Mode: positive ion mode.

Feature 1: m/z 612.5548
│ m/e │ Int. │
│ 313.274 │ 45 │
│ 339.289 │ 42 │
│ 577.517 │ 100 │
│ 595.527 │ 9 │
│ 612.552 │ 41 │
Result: Likely formula C37H70O5 ([M+NH4]+, ion C37H74NO5+). (p = 0.99). Eluted at 478 s.

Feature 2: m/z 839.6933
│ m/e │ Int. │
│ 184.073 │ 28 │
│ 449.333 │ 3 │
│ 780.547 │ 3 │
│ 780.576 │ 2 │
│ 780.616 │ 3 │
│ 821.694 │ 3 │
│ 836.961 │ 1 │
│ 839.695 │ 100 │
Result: Fragments are those of a sphingomyelin. Mass fits SM 44:3;O2, C49H95N2O6P, as [M+H]+. Eluted at 496 s.

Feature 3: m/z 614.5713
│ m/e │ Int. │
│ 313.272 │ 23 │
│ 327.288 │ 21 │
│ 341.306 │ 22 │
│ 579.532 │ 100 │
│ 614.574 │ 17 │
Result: diacylglycerol; DG 34:0; C37H72O5; [M+NH4]+. Eluted at 501 s.

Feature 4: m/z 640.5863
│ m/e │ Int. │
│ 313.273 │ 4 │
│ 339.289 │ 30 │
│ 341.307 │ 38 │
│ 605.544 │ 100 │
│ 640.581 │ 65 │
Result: Level 4: C39H78NO5+. Eluted at 508 s.

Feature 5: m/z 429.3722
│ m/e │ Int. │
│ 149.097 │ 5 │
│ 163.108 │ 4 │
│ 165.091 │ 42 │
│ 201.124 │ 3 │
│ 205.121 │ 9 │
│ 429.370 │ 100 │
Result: Composition C29H49O2+; not identified further. (p = 0.98). Eluted at 524 s.
Ranked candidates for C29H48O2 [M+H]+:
Cc1c(C)c2c(c(C)c1O)CCC(C)(C=CCC(C)CCCC(C)CCCC(C)C)O2 (0.26)
other (0.74)

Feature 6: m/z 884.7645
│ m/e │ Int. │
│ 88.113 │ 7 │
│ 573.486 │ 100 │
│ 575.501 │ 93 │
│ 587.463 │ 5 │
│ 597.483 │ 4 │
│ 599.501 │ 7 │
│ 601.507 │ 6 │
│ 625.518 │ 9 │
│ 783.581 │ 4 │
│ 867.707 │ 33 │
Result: Level 3: TG 53:5 | C56H98O6 | [M+NH4]+. Eluted at 572 s.

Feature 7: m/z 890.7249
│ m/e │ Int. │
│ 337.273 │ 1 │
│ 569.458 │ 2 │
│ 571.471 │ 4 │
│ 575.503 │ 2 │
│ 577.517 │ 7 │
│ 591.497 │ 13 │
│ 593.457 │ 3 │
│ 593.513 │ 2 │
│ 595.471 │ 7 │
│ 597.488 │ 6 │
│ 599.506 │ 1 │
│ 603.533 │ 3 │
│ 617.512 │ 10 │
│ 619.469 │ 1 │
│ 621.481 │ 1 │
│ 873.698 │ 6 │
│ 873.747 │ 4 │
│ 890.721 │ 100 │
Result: [M+NH4]+ of TG 54:9, C57H92O6 (rule-based lipid annotation). Eluted at 572 s.

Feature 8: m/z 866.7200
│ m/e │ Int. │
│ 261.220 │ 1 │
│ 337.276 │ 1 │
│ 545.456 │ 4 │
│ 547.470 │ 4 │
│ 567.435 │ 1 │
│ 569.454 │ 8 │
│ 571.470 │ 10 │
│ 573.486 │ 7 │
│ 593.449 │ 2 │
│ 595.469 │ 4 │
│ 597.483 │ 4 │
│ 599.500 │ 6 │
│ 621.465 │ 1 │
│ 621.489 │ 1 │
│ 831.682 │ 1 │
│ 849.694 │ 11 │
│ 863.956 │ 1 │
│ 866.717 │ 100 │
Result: triacylglycerol; TG 52:7; C55H92O6; [M+NH4]+. Eluted at 579 s.

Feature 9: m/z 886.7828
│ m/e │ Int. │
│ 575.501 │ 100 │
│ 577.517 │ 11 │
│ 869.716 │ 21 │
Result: Likely formula C56H100O6 ([M+NH4]+, ion C56H104NO6+). (p = 0.99). Eluted at 584 s.

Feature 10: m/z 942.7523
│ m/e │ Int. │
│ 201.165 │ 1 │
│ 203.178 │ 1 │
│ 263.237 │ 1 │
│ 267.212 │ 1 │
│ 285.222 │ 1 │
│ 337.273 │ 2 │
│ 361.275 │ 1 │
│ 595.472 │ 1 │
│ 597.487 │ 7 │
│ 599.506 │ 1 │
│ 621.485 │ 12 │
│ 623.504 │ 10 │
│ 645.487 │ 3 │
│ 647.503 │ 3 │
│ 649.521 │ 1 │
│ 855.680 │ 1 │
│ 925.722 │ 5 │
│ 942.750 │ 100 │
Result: Level 3: TG 58:11 | C61H96O6 | [M+NH4]+. Eluted at 587 s.

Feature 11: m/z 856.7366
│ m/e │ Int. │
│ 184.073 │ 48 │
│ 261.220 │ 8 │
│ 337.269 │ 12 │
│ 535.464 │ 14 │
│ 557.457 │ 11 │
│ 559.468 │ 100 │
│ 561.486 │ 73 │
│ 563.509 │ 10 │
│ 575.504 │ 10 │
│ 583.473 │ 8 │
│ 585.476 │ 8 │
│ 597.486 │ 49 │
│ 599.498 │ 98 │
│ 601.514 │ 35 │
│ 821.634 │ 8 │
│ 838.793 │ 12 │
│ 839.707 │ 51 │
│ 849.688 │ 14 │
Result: [M+NH4]+ of TG 51:5, C54H94O6 (rule-based lipid annotation). Eluted at 596 s.

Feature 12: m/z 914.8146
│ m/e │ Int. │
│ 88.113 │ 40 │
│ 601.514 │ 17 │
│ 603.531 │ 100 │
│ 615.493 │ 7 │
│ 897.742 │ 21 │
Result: Composition C58H108NO6+; not identified further. (p = 0.99). Eluted at 597 s.

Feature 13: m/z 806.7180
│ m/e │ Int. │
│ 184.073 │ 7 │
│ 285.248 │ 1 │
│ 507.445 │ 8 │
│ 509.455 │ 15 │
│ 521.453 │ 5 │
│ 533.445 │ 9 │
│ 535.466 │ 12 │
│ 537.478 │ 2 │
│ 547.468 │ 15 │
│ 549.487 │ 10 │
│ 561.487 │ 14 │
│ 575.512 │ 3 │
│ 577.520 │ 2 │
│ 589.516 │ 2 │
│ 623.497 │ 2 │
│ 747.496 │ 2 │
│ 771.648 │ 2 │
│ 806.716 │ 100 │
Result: Formula only (level 4): ion C50H96NO6+; adduct uncertain. Eluted at 601 s.

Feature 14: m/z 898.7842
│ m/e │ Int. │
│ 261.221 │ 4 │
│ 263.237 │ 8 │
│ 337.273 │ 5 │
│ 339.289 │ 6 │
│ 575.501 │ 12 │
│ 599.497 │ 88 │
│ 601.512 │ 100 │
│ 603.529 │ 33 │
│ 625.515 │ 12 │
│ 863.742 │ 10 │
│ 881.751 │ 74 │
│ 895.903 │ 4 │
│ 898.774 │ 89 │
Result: Precursor ion composition C57H104NO6+; no structure assigned. Eluted at 614 s.

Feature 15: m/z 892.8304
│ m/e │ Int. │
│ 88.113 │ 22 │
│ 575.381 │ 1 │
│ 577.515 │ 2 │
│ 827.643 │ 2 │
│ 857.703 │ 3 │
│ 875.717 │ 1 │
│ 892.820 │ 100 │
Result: Composition C56H110NO6+; not identified further. (p = 0.95). Eluted at 619 s.

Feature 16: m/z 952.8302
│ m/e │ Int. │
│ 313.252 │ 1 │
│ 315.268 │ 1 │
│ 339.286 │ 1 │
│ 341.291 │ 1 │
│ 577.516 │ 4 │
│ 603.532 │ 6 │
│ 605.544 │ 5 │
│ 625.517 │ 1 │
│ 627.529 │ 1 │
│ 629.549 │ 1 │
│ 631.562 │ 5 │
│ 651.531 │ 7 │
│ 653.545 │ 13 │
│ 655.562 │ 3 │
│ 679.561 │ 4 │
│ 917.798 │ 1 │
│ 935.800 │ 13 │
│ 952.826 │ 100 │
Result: Lipid: TG 58:6 (C61H106O6, [M+NH4]+). Eluted at 636 s.

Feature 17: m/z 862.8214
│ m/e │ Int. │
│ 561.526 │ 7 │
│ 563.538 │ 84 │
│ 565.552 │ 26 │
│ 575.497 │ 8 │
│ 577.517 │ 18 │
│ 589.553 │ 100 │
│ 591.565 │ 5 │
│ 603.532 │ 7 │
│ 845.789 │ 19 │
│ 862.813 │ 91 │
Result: Lipid TG O-52:2 (C55H104O5, [M+NH4]+), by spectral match. Eluted at 658 s.

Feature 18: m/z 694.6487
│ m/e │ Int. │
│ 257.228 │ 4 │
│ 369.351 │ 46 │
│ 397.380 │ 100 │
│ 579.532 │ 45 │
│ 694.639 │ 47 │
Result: [M+NH4]+ of C47H80O2: SE 29:1/18:2, CCCCCC=CCC=CCCCCCCCC(=O)OC1CCC2(C)C(=CCC3C2CCC2(C)C(C(C)CCC(CC)C(C)C)CCC32)C1, or an isomer much like it. (p = 0.94). Eluted at 663 s.
Ranked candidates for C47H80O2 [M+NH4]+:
SE 29:1/18:2, CCCCCC=CCC=CCCCCCCCC(=O)OC1CCC2(C)C(=CCC3C2CCC2(C)C(C(C)CCC(CC)C(C)C)CCC32)C1 (0.46)
CCCCCC1CC1CC1CC1CCCCCCCC(=O)OC1CCC2(C)C(=CCC3C2CCC2(C)C(C(C)CCCC(C)C)CCC32)C1 (0.09)
other (0.45)

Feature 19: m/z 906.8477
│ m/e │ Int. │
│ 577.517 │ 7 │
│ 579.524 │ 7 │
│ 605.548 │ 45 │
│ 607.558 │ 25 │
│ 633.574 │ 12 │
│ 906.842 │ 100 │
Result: Composition C57H112NO6+; not identified further. (p = 1.00). Eluted at 664 s.

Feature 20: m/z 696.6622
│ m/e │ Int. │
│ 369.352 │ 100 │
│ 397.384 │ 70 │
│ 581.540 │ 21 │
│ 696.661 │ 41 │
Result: Lipid: CE 20:1 (C47H82O2, [M+NH4]+). Eluted at 677 s.

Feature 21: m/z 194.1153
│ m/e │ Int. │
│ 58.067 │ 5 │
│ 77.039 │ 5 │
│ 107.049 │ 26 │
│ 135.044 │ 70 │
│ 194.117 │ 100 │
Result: Composition C11H16NO2+; not identified further. (p = 0.92). Eluted at 1070 s.

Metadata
Run type: pooled QC
Method: positive mode
Data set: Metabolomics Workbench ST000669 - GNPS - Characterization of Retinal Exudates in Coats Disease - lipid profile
Keywords: Metabolomics Workbench, ST000669, MS analysis
